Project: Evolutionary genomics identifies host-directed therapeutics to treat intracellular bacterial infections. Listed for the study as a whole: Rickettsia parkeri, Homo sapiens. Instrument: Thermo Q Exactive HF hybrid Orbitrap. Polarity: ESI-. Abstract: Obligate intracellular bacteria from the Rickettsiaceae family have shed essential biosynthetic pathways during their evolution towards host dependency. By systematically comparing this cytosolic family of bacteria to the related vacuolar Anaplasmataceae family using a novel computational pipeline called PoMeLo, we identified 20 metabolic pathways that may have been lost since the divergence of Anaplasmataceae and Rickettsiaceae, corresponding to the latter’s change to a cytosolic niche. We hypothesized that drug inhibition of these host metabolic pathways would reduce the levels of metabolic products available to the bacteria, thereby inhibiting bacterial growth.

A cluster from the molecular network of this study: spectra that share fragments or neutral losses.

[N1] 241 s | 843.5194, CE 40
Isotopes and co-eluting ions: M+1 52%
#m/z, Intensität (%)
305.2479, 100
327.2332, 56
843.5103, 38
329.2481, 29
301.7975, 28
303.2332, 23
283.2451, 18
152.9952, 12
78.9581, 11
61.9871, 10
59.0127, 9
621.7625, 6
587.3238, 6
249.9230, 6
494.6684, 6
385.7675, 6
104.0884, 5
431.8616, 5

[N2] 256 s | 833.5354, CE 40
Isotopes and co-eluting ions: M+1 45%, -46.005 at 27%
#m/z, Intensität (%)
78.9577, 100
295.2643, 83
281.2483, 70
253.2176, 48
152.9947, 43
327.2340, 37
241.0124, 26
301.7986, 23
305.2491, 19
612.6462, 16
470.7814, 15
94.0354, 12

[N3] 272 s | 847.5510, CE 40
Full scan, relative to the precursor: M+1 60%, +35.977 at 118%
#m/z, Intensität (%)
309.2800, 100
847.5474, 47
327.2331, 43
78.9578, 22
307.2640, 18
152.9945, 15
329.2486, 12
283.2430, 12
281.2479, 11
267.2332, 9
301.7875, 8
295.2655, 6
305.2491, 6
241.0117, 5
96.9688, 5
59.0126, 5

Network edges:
N3 = N1 +H4 (4.0315)
N3 = N2 +CH2 (14.0156)

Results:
N3: [M-H]- of PG 20:1_22:6, C48H81O10P (rule-based lipid annotation).
N1: Lipid: PG 42:9 (C48H77O10P, [M-H]-).
N2: phosphatidylglycerol (or its isomer BMP); PG 19:1_22:6; C47H79O10P; [M-H]-. Double-bond positions are not determined.
